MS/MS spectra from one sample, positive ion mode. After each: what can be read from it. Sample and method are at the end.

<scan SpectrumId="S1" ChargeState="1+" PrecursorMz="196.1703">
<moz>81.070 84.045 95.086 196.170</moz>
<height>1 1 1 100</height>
<ann>"C6H9+" "C4H6NO+" "C7H11+" "C12H22NO+ precursor"</ann>
</scan>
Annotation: Composition C12H22NO+; not identified further. Estimated probability 1.00. Retention time: 237 s. Collision energy 30.

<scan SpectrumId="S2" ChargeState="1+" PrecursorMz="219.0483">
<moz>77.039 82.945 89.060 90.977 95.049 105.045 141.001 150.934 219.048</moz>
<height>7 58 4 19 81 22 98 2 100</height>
<ann>"C6H5+ phenyl" "" "" "" "C6H7O+" "" "C6H5O2S+ (*S(=O)(=O)c1ccccc1)" "" "C12H11O2S+ precursor"</ann>
</scan>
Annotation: [M+H]+ of C12H10O2S: Diphenylsulfone, O=S(=O)(c1ccccc1)c1ccccc1. Likely class: Benzene and substituted derivatives. Estimated probability 0.91. Retention time: 237 s. Collision energy 30.
Candidates for C12H10O2S [M+H]+, with the chance of each: Diphenylsulfone, O=S(=O)(c1ccccc1)c1ccccc1 (0.91); something else (0.09)

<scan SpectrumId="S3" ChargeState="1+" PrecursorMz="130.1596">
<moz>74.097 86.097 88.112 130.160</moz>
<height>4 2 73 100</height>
<ann>"C4H12N+ (C4H8 lost)" "" "C5H14N+ (C3H6 lost)" "C8H20N+ precursor"</ann>
</scan>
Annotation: Composition C8H20N+; not identified further. Estimated probability 1.00. Retention time: 238 s. Collision energy 30.

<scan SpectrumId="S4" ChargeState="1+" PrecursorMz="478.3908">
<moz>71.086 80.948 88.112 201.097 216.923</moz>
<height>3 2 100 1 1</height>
<ann>"" "" "C5H14N+" "" ""</ann>
</scan>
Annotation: Composition C29H52NO4+; not identified further. Likely class: Steroids and steroid derivatives. Estimated probability 0.93. Retention time: 238 s. Collision energy 30.

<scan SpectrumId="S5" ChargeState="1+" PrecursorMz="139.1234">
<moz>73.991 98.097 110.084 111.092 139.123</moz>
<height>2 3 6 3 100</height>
<ann>"" "C6H12N+ (C2H3N lost)" "" "C6H11N2+ (C2H4 lost)" "C8H15N2+ precursor"</ann>
</scan>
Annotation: Composition C8H15N2+; not identified further. Estimated probability 0.99. Retention time: 239 s. Collision energy 30.

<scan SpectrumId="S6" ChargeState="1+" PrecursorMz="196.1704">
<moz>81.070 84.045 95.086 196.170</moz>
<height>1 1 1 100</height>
<ann>"C6H9+" "C4H6NO+" "C7H11+" "C12H22NO+ precursor"</ann>
</scan>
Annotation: Composition C12H22NO+; not identified further. Estimated probability 1.00. Retention time: 239 s. Collision energy 30.

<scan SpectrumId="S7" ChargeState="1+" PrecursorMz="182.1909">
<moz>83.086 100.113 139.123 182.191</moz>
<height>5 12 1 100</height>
<ann>"C6H11+ (C6H13N lost)" "C6H14N+ (C6H10 lost)" "" "C12H24N+ precursor"</ann>
</scan>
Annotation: Composition C12H24N+; not identified further. Estimated probability 1.00. Retention time: 239 s. Collision energy 30.

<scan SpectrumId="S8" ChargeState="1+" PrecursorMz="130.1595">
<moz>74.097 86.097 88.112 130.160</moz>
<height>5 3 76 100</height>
<ann>"C4H12N+ (C4H8 lost)" "C5H12N+ (C3H8 lost)" "C5H14N+ (C3H6 lost)" "C8H20N+ precursor"</ann>
</scan>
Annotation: Composition C8H20N+; not identified further. Likely class: Organonitrogen compounds. Estimated probability 1.00. Retention time: 240 s. Collision energy 30.

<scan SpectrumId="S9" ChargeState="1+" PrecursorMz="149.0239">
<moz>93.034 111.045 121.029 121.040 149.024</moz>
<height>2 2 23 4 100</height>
<ann>"C6H5O+ (C2O2 lost)" "" "C7H5O2+ (CO lost)" "" "C8H5O3+ precursor"</ann>
</scan>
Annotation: Composition C8H5O3+; not identified further. Possibly formed in the source. Estimated probability 1.00. Retention time: 241 s. Collision energy 30.

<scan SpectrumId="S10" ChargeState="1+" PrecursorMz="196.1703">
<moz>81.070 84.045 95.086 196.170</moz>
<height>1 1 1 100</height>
<ann>"C6H9+" "C4H6NO+" "C7H11+" "C12H22NO+ precursor"</ann>
</scan>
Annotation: Composition C12H22NO+; not identified further. Estimated probability 1.00. Retention time: 241 s. Collision energy 30.

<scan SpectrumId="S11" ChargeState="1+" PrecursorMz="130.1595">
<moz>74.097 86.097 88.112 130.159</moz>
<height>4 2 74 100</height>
<ann>"C4H12N+ (C4H8 lost)" "" "C5H14N+ (C3H6 lost)" "C8H20N+ precursor"</ann>
</scan>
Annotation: Composition C8H20N+; not identified further. Likely class: Organonitrogen compounds. Estimated probability 1.00. Retention time: 242 s. Collision energy 30.

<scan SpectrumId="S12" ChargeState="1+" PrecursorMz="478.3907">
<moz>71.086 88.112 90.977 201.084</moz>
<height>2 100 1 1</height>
<ann>"" "C5H14N+" "" ""</ann>
</scan>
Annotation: Composition C29H52NO4+; not identified further. Likely class: Steroids and steroid derivatives. Estimated probability 0.90. Retention time: 243 s. Collision energy 30.

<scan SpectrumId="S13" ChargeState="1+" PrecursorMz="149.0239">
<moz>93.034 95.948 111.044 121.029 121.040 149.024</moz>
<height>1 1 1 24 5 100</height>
<ann>"C6H5O+ (C2O2 lost)" "" "" "C7H5O2+ (CO lost)" "" "C8H5O3+ precursor"</ann>
</scan>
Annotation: Composition C8H5O3+; not identified further. Possibly formed in the source. Estimated probability 1.00. Retention time: 243 s. Collision energy 30.

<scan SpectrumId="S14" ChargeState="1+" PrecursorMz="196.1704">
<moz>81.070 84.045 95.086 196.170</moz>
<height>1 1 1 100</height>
<ann>"C6H9+" "C4H6NO+" "C7H11+" "C12H22NO+ precursor"</ann>
</scan>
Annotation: Composition C12H22NO+; not identified further. Estimated probability 1.00. Retention time: 244 s. Collision energy 30.

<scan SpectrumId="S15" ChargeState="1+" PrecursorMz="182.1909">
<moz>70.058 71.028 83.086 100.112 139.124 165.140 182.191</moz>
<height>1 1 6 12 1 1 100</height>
<ann>"" "" "C6H11+ (C6H13N lost)" "C6H14N+ (C6H10 lost)" "" "" "C12H24N+ precursor"</ann>
</scan>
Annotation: Composition C12H24N+; not identified further. Estimated probability 1.00. Retention time: 244 s. Collision energy 30.

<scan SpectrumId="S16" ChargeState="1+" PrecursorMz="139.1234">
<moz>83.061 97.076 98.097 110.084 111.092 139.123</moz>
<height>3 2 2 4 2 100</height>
<ann>"C4H7N2+ (C4H8 lost)" "C5H9N2+ (C3H6 lost)" "C6H12N+ (C2H3N lost)" "" "C6H11N2+ (C2H4 lost)" "C8H15N2+ precursor"</ann>
</scan>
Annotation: Composition C8H15N2+; not identified further. Estimated probability 0.99. Retention time: 244 s. Collision energy 30.

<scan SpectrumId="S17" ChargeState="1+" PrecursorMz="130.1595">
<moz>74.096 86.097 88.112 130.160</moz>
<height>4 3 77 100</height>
<ann>"C4H12N+ (C4H8 lost)" "" "C5H14N+ (C3H6 lost)" "C8H20N+ precursor"</ann>
</scan>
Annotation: Composition C8H20N+; not identified further. Likely class: Organonitrogen compounds. Estimated probability 1.00. Retention time: 245 s. Collision energy 30.

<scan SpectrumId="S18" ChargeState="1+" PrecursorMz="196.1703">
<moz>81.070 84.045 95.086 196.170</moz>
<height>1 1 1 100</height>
<ann>"C6H9+" "C4H6NO+" "C7H11+" "C12H22NO+ precursor"</ann>
</scan>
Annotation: Composition C12H22NO+; not identified further. Estimated probability 1.00. Retention time: 246 s. Collision energy 30.

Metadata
Sample origin: Homo sapiens
Mass spectrometer: Thermo Q Exactive Plus Orbitrap
Run details: time: time point 1; material: jejunum lumen supernatant; method: CSH, positive mode; factor: Time point 1
Data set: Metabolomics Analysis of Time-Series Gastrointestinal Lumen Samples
